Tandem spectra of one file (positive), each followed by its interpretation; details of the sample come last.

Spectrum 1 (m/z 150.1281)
(91.0542,92%) C7H7+ loss of C3H9N
(119.0857,100%) C9H11+ loss of CH5N
(150.1281,79%) precursor
Result: Ion formula C10H16N+; adduct and structure open. Likely class: Benzene and substituted derivatives. (p = 1.00). Eluted at 220 s.

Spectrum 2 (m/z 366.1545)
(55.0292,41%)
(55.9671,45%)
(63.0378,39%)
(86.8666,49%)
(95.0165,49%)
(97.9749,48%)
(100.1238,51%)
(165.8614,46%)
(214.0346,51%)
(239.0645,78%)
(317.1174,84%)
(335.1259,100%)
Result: Unassigned. Eluted at 245 s.

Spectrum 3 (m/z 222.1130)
(77.0810,3%)
(81.0160,3%)
(91.0541,3%)
(156.0038,3%)
(176.1076,42%) C11H14NO+ loss of CH2O2
(203.7663,3%)
(204.1027,84%) C12H14NO2+ loss of H2O
(222.1134,100%) precursor
Result: Likely formula C12H15NO3 ([M+H]+, ion C12H16NO3+). (p = 0.77). Eluted at 176 s.

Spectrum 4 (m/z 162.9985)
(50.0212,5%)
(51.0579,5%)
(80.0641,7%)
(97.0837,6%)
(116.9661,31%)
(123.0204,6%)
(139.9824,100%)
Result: Not annotated. Eluted at 253 s.

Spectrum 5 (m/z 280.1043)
(55.9772,3%)
(113.0229,7%) C5H5O3+
(136.0620,36%) C5H6N5+
(188.0570,52%) C8H6N5O+ loss of C3H8O3
(196.9669,4%)
(206.0685,15%) C8H8N5O2+ loss of C3H6O2
(220.0833,64%) C9H10N5O2+ loss of C2H4O2
(248.0778,11%) C10H10N5O3+ loss of CH4O
(280.1036,100%) precursor
Result: Likely formula C11H13N5O4 ([M+H]+, ion C11H14N5O4+). Likely class: Carboxylic acids and derivatives. (p = 0.95). Eluted at 215 s.
Structure candidates for C11H13N5O4 [M+H]+, most likely first: 17% COC(=O)CC(Nc1ncnc2nc[nH]c12)C(=O)OC (in silico); 83% none of these

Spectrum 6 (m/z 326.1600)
(95.0854,10%) C7H11+
(140.0707,11%) C7H10NO2+
(161.0958,9%) C11H13O+
(166.0865,7%) C9H12NO2+
(175.1124,12%) C12H15O+
(179.1076,7%) C11H15O2+
(202.1236,9%) C13H16NO+
(203.1079,9%) C13H15O2+
(207.1382,14%) C13H19O2+
(234.1515,7%)
(248.1306,8%)
(262.1466,7%)
(280.1558,100%) C15H22NO4+ loss of CH2O2
(326.1610,34%) precursor
Result: Likely formula C16H23NO6 ([M+H]+, ion C16H24NO6+). Likely class: Carboxylic acids and derivatives. (p = 0.97). Eluted at 262 s.

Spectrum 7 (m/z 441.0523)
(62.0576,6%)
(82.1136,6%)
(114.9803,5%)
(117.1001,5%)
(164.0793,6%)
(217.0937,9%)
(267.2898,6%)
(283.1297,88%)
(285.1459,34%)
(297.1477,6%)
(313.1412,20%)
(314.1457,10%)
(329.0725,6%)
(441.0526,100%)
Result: Unassigned. Eluted at 189 s.

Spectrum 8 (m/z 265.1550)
(64.8920,2%)
(77.9465,3%)
(98.9591,2%)
(120.0810,4%) C8H10N+
(132.1263,2%)
(140.9975,2%)
(161.8485,2%)
(196.8123,2%)
(233.1298,3%) C13H17N2O2+ loss of CH4O
(247.1092,5%)
(247.1446,44%) C14H19N2O2+ loss of H2O
(265.1555,100%) precursor
Result: Ion formula C14H21N2O3+; adduct and structure open. (p = 1.00). Eluted at 207 s.
Structure candidates for C14H20N2O3 [M+H]+, most likely first: 5% CC(C)C(NC(=O)CNCc1ccccc1)C(=O)O; 4% Phenylalanylvaline, CC(C)C(NC(=O)C(N)Cc1ccccc1)C(=O)O; 4% Valylphenylalanine, CC(C)C(N)C(=O)NC(Cc1ccccc1)C(=O)O; 87% none of these

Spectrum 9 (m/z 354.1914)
(88.0394,26%) C3H6NO2+
(95.0857,19%) C7H11+
(102.0551,9%) C4H8NO2+
(140.0713,12%) C7H10NO2+
(155.1073,10%) C9H15O2+
(175.1122,11%) C12H15O+
(202.1234,14%) C13H16NO+
(203.1078,12%) C13H15O2+
(205.1234,10%) C13H17O2+
(230.1178,9%)
(234.1497,19%) C14H20NO2+
(262.1451,26%) C15H20NO3+ loss of C3H8O3
(294.1713,100%) C16H24NO4+ loss of C2H4O2
(354.1928,40%) precursor
Result: Likely formula C18H27NO6 ([M+H]+, ion C18H28NO6+). (p = 0.97). Eluted at 352 s.
Structure candidates for C18H27NO6 [M+H]+, most likely first: 14% COC(=O)CC1C(C(C)=CC=CC(C)C(=O)OC)CNC1C(=O)OC (in silico); 86% none of these

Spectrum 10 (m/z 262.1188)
(86.0965,3%) C5H12N+
(149.0355,2%)
(173.1080,2%) C11H13N2+ loss of C2H3NO3
(202.0618,4%) C10H8N3O2+ loss of C3H8O
(216.1139,3%) C12H14N3O+ loss of CH2O2
(217.0978,24%) C12H13N2O2+ loss of CH3NO
(220.0725,19%) C10H10N3O3+ loss of C3H6
(234.1246,22%) C12H16N3O2+ loss of CO
(244.1100,1%)
(262.1196,100%) precursor
Result: [M+H]+, C13H15N3O3, CC(C)C1(C)N=C(c2ncccc2C(=O)O)NC1=O, Imazapyr [level 2]. Eluted at 254 s.

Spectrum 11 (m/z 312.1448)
(95.0852,10%) C7H11+
(126.0545,7%) C6H8NO2+
(152.0705,7%) C8H10NO2+
(161.0972,20%) C11H13O+
(175.1116,8%) C12H15O+
(191.1067,7%) C12H15O2+
(193.1226,21%) C12H17O2+
(203.1077,9%) C13H15O2+
(220.1348,20%) C13H18NO2+ loss of C2H4O4
(230.1175,7%) C14H16NO2+ loss of CH6O4
(248.1278,24%) C14H18NO3+ loss of CH2O2 + H2O
(266.1393,100%) C14H20NO4+ loss of CH2O2
(294.1357,8%) C15H20NO5+ loss of H2O
(312.1447,60%) precursor
Result: Level 3: C15H21NO6 | [M+H]+ | 3-Pyrrolidineacetic acid, 2-carboxy-4-[(1Z,3E,5R)-5-carboxy-1-methyl-1,3-hexadien-1-yl]-, (2S,3S,4S)- or isomer | CC(=CC=CC(C)C(=O)O)C1CNC(C(=O)O)C1CC(=O)O. Class: Carboxylic acids and derivatives. Eluted at 220 s.

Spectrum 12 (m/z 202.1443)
(65.0409,5%)
(83.0856,5%) C6H11+
(88.9307,5%)
(88.9503,5%)
(93.0691,7%)
(97.1011,20%) C7H13+
(107.0860,17%) C8H11+ loss of C2H9NO3
(125.0965,59%) C8H13O+ loss of C2H7NO2
(129.0965,5%)
(135.0811,15%) C9H11O+ loss of CH9NO2
(142.1227,27%) C8H16NO+ loss of C2H4O2
(152.1077,7%) C9H14NO+ loss of CH6O2
(153.0920,22%) C9H13O2+ loss of CH7NO
(170.1182,100%) C9H16NO2+ loss of CH4O
Result: Likely formula C10H19NO3 ([M+H]+, ion C10H20NO3+). Likely class: Fatty Acyls. (p = 0.98). Eluted at 347 s.
Structure candidates for C10H19NO3 [M+H]+, most likely first: 42% methyl 9-amino-9-oxononanoate, COC(=O)CCCCCCCC(N)=O; 3% 10-amino-10-oxodecanoic acid, NC(=O)CCCCCCCCC(=O)O; 3% 8-amino-3,6-dimethyl-8-oxooctanoic acid, CC(CCC(C)CC(=O)O)CC(N)=O; 52% none of these

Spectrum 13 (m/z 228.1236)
(118.8804,6%)
(122.0967,85%) C8H12N+
(123.0809,7%) C8H11O+
(168.1031,11%) C9H14NO2+ loss of C2H4O2
(182.1178,100%) C10H16NO2+ loss of CH2O2
(194.1655,7%)
(196.0982,15%) C10H14NO3+ loss of CH4O
(200.1295,7%) C10H18NO3+ loss of CO
(228.1237,86%) precursor
Result: Likely formula C11H17NO4 ([M+H]+, ion C11H18NO4+). Likely class: Carboxylic acids and derivatives. (p = 0.88). Eluted at 197 s.
Structure candidates for C11H17NO4 [M+H]+, most likely first: 15% C=C(C)C1CNC(C(=O)O)C1CC(=O)OC (in silico); 85% none of these

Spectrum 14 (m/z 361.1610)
(244.1067,3%) C10H16N2O5+•
(268.1062,2%) C12H16N2O5+•
(269.1142,11%) C12H17N2O5+ loss of C3H8O3
(283.1317,1%)
(286.1182,1%)
(287.1247,2%) C12H19N2O6+ loss of C3H6O2
(293.1134,2%) C14H17N2O5+ loss of CH8O3
(296.1012,4%) C13H16N2O6+•
(315.1194,2%) C13H19N2O7+ loss of C2H6O
(316.1281,1%) C13H20N2O7+•
(328.1274,11%) C14H20N2O7+•
(331.1512,2%) C14H23N2O7+ loss of CH2O
(346.1380,10%) C14H22N2O8+•
(361.1615,100%) precursor
Result: Likely formula C15H24N2O8 ([M+H]+, ion C15H25N2O8+). Likely class: Carboxylic acids and derivatives. (p = 0.95). Eluted at 81 s.

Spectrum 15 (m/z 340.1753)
(95.0855,30%) C7H11+
(155.1077,13%) C9H15O2+
(161.0962,16%) C11H13O+
(166.0863,15%) C9H12NO2+
(175.1124,34%) C12H15O+
(179.1075,19%) C11H15O2+
(202.1231,14%) C13H16NO+
(203.1078,41%) C13H15O2+
(207.1394,35%) C13H19O2+
(234.1499,28%) C14H20NO2+
(262.1436,28%) C15H20NO3+ loss of C2H6O3
(280.1552,23%) C15H22NO4+ loss of C2H4O2
(294.1708,100%) C16H24NO4+ loss of CH2O2
(340.1765,50%) precursor
Result: Likely formula C17H25NO6 ([M+H]+, ion C17H26NO6+). Likely class: Carboxylic acids and derivatives. (p = 0.96). Eluted at 320 s.

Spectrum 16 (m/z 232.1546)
(87.0444,6%) C4H7O2+
(114.0915,100%) C6H12NO+
(129.0911,12%) C7H13O2+
(146.1180,64%) C7H16NO2+ loss of C4H6O2
(200.1287,13%) C10H18NO3+ loss of CH4O
(214.1444,32%) C11H20NO3+ loss of H2O
(232.1555,12%) precursor
Result: Ion formula C11H22NO4+; adduct and structure open. Likely class: Fatty Acyls. (p = 1.00). Eluted at 258 s.

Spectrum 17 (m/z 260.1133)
(136.0761,3%) C8H10NO+
(152.0710,14%) C8H10NO2+
(154.0868,5%) C8H12NO2+
(160.0979,7%) C7H14NO3+
(182.0816,12%) C9H12NO3+ loss of C2H6O3
(184.0973,4%) C9H14NO3+ loss of C2H4O3
(200.0923,7%) C9H14NO4+ loss of C2H4O2
(210.0762,3%) C10H12NO4+ loss of CH6O2
(212.0920,5%) C10H14NO4+ loss of CH4O2
(214.1080,31%) C10H16NO4+ loss of CH2O2
(224.0925,8%) C11H14NO4+ loss of 2 H2O
(242.1032,5%) C11H16NO5+ loss of H2O
(245.0905,4%) C10H15NO6+•
(260.1135,100%) precursor
Result: Likely formula C11H17NO6 ([M+H]+, ion C11H18NO6+). (p = 0.93). Eluted at 94 s.

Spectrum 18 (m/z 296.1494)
(109.0023,3%)
(149.0967,13%) C10H13O+
(155.0901,3%)
(165.0917,19%) C10H13O2+
(178.0870,4%) C10H12NO2+
(191.1072,11%) C12H15O2+
(192.1021,10%) C11H14NO2+
(208.1344,10%) C12H18NO2+ loss of C3H4O3
(223.1347,7%)
(231.2236,3%)
(238.1084,17%) C12H16NO4+ loss of C3H6O
(250.1450,37%) C14H20NO3+ loss of CH2O2
(254.1402,6%) C13H20NO4+ loss of C2H2O
(296.1518,100%) precursor
Result: Likely formula C15H21NO5 ([M+H]+, ion C15H22NO5+). (p = 0.89). Eluted at 214 s.

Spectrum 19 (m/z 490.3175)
(91.1101,6%)
(110.0965,71%) C7H12N+
(113.1338,6%) C8H17+
(145.1534,6%)
(183.9318,5%)
(215.1163,6%)
(272.8174,6%)
(307.9845,6%)
(334.1425,6%)
(389.2919,6%)
(416.3159,13%) C26H42NO3+ loss of C2H2O3
(462.3240,6%) C27H44NO5+ loss of CO
(472.3090,50%) C28H42NO5+ loss of H2O
(490.3172,100%) precursor
Result: Ion formula C28H44NO6+; adduct and structure open. (p = 0.99). Eluted at 426 s.
Structure candidates for C28H43NO6 [M+H]+, most likely first: 18% Borrelidin, CC1CC(C)CC(C)C(O)C(C#N)=CC=CCC(C2CCCC2C(=O)O)OC(=O)CC(O)C(C)C1; 82% none of these

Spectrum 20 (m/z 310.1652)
(79.9509,2%)
(88.0393,29%) C3H6NO2+
(149.0963,8%) C10H13O+
(156.8875,2%)
(165.0915,12%) C10H13O2+
(191.1073,7%) C12H15O2+
(192.1023,6%) C11H14NO2+
(200.0923,4%) C9H14NO4+
(208.1323,8%)
(250.1442,25%) C14H20NO3+ loss of C2H4O2
(252.1234,19%) C13H18NO4+ loss of C3H6O
(268.1555,5%) C14H22NO4+ loss of C2H2O
(292.1172,2%)
(310.1661,100%) precursor
Result: Ion formula C16H24NO5+; adduct and structure open. (p = 1.00). Eluted at 222 s.

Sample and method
Listed for the study as a whole: Synechococcus, environmental samples
Acquired on: LTQ Orbitrap Elite
Preparation in this study: Solid-phase extraction (PPL) of dissolved organic matter; LC-MS/MS on LTQ Orbitrap Elite in positive mode.
Method: LTQ Orbitrap Elite, positive mode, MS2
Data set: DOM Interlab-LC-MS 2021 Lab 04
